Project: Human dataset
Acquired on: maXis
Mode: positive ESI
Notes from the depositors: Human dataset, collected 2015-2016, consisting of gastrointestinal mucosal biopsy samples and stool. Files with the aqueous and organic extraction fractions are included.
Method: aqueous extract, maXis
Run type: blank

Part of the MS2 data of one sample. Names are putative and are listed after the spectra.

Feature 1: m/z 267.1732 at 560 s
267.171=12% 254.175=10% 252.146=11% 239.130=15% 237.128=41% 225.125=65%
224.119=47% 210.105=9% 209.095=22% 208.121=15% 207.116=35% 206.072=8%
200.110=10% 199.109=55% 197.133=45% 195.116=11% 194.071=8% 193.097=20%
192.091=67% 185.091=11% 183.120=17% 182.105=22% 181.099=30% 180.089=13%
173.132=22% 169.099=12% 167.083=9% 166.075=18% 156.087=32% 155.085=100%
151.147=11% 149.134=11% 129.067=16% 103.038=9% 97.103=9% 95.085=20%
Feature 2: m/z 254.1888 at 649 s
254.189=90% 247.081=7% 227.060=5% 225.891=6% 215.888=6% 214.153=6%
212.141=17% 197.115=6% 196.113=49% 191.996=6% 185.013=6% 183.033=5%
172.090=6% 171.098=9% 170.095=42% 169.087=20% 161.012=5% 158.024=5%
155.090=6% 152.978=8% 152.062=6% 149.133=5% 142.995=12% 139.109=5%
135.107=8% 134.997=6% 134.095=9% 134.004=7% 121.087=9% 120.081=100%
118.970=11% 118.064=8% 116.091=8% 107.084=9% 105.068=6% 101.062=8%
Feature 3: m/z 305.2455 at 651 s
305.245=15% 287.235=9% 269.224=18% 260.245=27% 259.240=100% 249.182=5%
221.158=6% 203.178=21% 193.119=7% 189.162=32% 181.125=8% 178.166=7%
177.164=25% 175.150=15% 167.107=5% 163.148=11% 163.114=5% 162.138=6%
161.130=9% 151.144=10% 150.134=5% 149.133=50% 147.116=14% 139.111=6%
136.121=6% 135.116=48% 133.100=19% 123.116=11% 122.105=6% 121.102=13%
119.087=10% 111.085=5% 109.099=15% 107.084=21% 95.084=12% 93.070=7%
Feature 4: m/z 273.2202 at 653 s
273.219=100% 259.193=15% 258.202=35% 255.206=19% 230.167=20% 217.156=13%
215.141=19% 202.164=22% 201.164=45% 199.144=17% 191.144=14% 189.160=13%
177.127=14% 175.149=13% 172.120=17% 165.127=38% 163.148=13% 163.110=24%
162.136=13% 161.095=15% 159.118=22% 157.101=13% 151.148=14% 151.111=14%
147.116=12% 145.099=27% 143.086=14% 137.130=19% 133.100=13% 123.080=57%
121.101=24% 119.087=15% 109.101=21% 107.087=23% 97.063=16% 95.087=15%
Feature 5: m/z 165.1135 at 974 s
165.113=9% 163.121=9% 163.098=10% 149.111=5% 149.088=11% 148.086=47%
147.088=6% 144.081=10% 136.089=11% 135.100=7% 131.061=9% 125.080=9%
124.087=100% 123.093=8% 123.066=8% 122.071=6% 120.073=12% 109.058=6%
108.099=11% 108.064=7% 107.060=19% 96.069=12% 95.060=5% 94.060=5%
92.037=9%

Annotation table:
1 (267.1732): Tentative composition C19H23O+.
Assigned peaks: 267.171: C19H23O+ precursor; 237.128: C17H17O+ (C2H6 lost); 225.125: C16H17O+ (C3H6 lost); 209.095: C15H13O+ (C4H10 lost); 207.116: C16H15+ (C3H8O lost); 197.133: C15H17+ (C4H6O lost); 195.116: C15H15+ (C4H8O lost); 181.099: C14H13+ (C5H10O lost); 173.132: C13H17+ (C6H6O lost); 169.099: C13H13+ (C6H10O lost); 155.085: C12H11+; 151.147: C11H19+; 95.085: C7H11+
2 (254.1888): Ion formula C18H24N+; adduct and structure open. Estimated probability 1.00.
Assigned peaks: 254.189: C18H24N+ precursor; 212.141: C15H18N+ (C3H6 lost); 196.113: C14H14N+ (C4H10 lost); 170.095: C12H12N+ (C6H12 lost); 149.133: C11H17+; 134.095: C9H12N+; 120.081: C8H10N+; 118.064: C8H8N+
3 (305.2455): Ion formula C20H33O2+; adduct and structure open. Estimated probability 1.00.
Assigned peaks: 305.245: C20H33O2+ precursor; 287.235: C20H31O+ (H2O lost); 269.224: C20H29+ (2 H2O lost); 259.240: C19H31+ (CH2O2 lost); 203.178: C15H23+; 189.162: C14H21+; 177.164: C13H21+; 167.107: C10H15O2+; 163.148: C12H19+; 149.133: C11H17+; 147.116: C11H15+; 139.111: C9H15O+; 135.116: C10H15+; 133.100: C10H13+; 123.116: C9H15+; 121.102: C9H13+; 95.084: C7H11+; 93.070: C7H9+
4 (273.2202): Ion formula C19H29O+; adduct and structure open.
Assigned peaks: 273.219: C19H29O+ precursor; 215.141: C15H19O+ (C4H10 lost); 201.164: C15H21+ (C4H8O lost); 177.127: C12H17O+ (C7H12 lost); 175.149: C13H19+ (C6H10O lost); 165.127: C11H17O+; 163.148: C12H19+; 163.110: C11H15O+; 161.095: C11H13O+; 159.118: C12H15+; 157.101: C12H13+; 151.148: C11H19+; 151.111: C10H15O+; 147.116: C11H15+; 145.099: C11H13+; 143.086: C11H11+; 133.100: C10H13+; 123.080: C8H11O+; 121.101: C9H13+; 109.101: C8H13+
5 (165.1135): Ion formula C8H13N4+; adduct and structure open. Estimated probability 0.94.
Assigned peaks: 165.113: C8H13N4+ precursor; 148.086: C8H10N3+ (NH3 lost); 124.087: C6H10N3+ (C2H3N lost); 123.066: C5H7N4+ (C3H6 lost); 122.071: C6H8N3+ (C2H5N lost); 107.060: C6H7N2+ (C2H6N2 lost); 95.060: C5H7N2+ (C3H6N2 lost)
